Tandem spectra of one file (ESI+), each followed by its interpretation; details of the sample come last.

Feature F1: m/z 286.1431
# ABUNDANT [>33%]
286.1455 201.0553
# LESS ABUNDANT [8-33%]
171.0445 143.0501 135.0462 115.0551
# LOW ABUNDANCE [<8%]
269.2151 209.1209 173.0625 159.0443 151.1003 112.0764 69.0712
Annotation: Putatively Piperine (C17H19NO3, [M+H]+): O=C(C=CC=Cc1ccc2c(c1)OCO2)N1CCCCC1 No standard was run, so an isomer is possible. Eluted at 0.6 min.
Peaks: 286.1455: C17H20NO3+ (precursor); 201.0553: C12H9O3+ (piece *C(=O)C=CC=Cc1ccc2c(c1)OCO2); 171.0445: C11H7O2+; 159.0443: C10H7O2+; 143.0501: C10H7O+; 115.0551: C9H7+; 112.0764: C6H10NO+ (piece *C(=O)N1CCCCC1); 69.0712: C5H9+

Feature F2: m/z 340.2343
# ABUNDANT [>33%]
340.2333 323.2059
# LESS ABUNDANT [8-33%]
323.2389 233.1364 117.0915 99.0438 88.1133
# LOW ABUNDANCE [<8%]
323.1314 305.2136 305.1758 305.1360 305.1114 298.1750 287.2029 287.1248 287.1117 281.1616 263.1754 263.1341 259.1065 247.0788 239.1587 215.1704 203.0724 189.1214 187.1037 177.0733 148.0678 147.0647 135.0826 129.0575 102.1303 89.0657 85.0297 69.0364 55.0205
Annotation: Composition C15H34NO7+; not identified further. (p = 0.93). Eluted at 0.5 min.
Peaks: 340.2333: C15H34NO7+ (precursor); 323.2059: C15H31O7+ (loss of NH3); 281.1616: C12H25O7+ (loss of C3H9N); 147.0647: C6H11O4+; 117.0915: C6H13O2+; 99.0438: C5H7O2+; 85.0297: C4H5O2+

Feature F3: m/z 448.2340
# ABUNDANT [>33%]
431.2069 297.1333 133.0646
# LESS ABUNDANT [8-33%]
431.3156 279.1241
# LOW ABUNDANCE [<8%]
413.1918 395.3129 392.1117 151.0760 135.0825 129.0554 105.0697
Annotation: C24H34NO7+; most likely C24H30O7 as [M+NH4]+. No structure assigned. (p = 0.97). Eluted at 0.7 min.
Peaks: 431.2069: C24H31O7+ (loss of NH3); 297.1333: C15H21O6+; 279.1241: C15H19O5+; 151.0760: C9H11O2+; 133.0646: C9H9O+

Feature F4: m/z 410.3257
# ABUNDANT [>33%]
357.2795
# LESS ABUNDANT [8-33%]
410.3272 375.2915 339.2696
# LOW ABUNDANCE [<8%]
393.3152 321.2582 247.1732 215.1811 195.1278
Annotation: [M+NH4]+ of C24H40O4: ChenoDeoxyCholic acid, CC(CCC(=O)O)C1CCC2C3C(O)CC4CC(O)CCC4(C)C3CCC12C, or an isomer much like it. Likely class: Steroids and steroid derivatives. (p = 0.95). Eluted at 0.7 min.
Candidates for C24H40O4 [M+NH4]+, with the chance of each: Deoxycholic acid, CC(CCC(=O)O)C1CCC2C3CCC4CC(O)CCC4(C)C3CC(O)C12C (30%); ChenoDeoxyCholic acid, CC(CCC(=O)O)C1CCC2C3C(O)CC4CC(O)CCC4(C)C3CCC12C (11%); Hyodeoxycholic acid, CC(CCC(=O)O)C1CCC2C3CC(O)C4CC(O)CCC4(C)C3CCC12C (9%); 11beta,12beta-Dihydroxy-5beta-cholan-24-oic Acid, CC(CCC(=O)O)C1CCC2C3CCC4CCCCC4(C)C3C(O)C(O)C12C (5%); CC(CCC(=O)O)C1CCC2C3CCC4CC(O)CCC4(C)C3C(O)CC12C (5%); none of these (40%)
Peaks: 410.3272: C24H44NO4+ (precursor); 375.2915: C24H39O3+ (loss of H2O + NH3); 357.2795: C24H37O2+ (loss of 2 H2O + NH3); 339.2696: C24H35O+ (loss of H9NO3)

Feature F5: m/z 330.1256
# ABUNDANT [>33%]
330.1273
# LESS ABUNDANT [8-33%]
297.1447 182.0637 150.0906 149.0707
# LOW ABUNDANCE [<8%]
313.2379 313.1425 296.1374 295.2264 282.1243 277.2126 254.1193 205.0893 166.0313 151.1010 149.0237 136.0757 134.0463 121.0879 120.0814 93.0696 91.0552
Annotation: Level 3: C17H19N3O2S | [M+H]+ | Ufiprazole or isomer | COc1ccc2[nH]c(SCc3ncc(C)c(OC)c3C)nc2c1. Eluted at 0.5 min.
Peaks: 330.1273: C17H20N3O2S+ (precursor); 282.1243: C16H16N3O2+ (loss of CH4S); 182.0637: C9H12NOS+; 166.0313: C8H8NOS+; 150.0906: C9H12NO+; 149.0707: C8H9N2O+; 136.0757: C8H10NO+; 120.0814: C8H10N+; 93.0696: C7H9+; 91.0552: C7H7+

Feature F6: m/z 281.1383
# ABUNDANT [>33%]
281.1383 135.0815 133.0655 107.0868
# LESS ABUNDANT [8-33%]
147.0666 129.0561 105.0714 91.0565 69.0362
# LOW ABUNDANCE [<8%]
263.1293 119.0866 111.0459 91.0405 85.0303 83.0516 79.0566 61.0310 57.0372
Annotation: Composition C15H21O5+; not identified further. (p = 0.99). Eluted at 0.8 min.
Peaks: 281.1383: C15H21O5+ (precursor); 263.1293: C15H19O4+ (loss of H2O); 147.0666: C6H11O4+; 135.0815: C9H11O+; 133.0655: C9H9O+; 119.0866: C9H11+; 107.0868: C8H11+

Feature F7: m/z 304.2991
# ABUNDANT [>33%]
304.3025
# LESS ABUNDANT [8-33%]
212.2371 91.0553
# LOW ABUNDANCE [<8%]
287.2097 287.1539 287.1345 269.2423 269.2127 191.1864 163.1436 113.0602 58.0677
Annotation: [M]+ of C21H38N: Benzododecinium, CCCCCCCCCCCC[N+](C)(C)Cc1ccccc1, or an isomer much like it. (p = 0.96). Eluted at 0.8 min.
Candidates for C21H38N [M]+, with the chance of each: Benzododecinium, CCCCCCCCCCCC[N+](C)(C)Cc1ccccc1 (96%); none of these (4%)
Peaks: 304.3025: C21H38N+ (precursor); 212.2371: C14H30N+ (loss of C7H8); 91.0553: C7H7+

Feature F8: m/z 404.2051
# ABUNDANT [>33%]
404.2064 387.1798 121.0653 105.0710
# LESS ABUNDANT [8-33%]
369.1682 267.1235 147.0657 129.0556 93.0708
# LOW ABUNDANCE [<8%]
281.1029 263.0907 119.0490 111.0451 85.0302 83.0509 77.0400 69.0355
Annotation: C22H30NO6+; most likely C22H26O6 as [M+NH4]+. No structure assigned. (p = 0.99). Eluted at 0.5 min.
Candidates for C22H26O6 [M+NH4]+, with the chance of each: Cc1ccc(C2OC3COC(c4ccc(C)cc4)OC3C(C(O)CO)O2)cc1 (47%); Cc1cccc(C2OC3COC(c4cccc(C)c4)OC3C(C(O)CO)O2)c1 (6%); Cc1ccccc1C1OC2COC(c3ccccc3C)OC2C(C(O)CO)O1 (5%); Cc1ccc(C2OCC(C3OC(c4ccc(C)cc4)OC3C(O)CO)O2)cc1 (4%); none of these (38%)
Peaks: 404.2064: C22H30NO6+ (precursor); 387.1798: C22H27O6+ (loss of NH3); 369.1682: C22H25O5+ (loss of H2O + NH3); 281.1029: C14H17O6+; 267.1235: C14H19O5+; 147.0657: C6H11O4+; 129.0556: C6H9O3+; 121.0653: C8H9O+; 119.0490: C8H7O+; 105.0710: C8H9+; 93.0708: C7H9+

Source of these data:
Source: Homo sapiens
Study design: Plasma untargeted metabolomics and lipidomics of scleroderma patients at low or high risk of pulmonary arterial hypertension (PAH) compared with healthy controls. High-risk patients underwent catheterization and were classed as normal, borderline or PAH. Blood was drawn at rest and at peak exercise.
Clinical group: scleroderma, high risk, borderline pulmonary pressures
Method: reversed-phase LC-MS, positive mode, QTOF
Treatment: peak exercise
Material: plasma
Study: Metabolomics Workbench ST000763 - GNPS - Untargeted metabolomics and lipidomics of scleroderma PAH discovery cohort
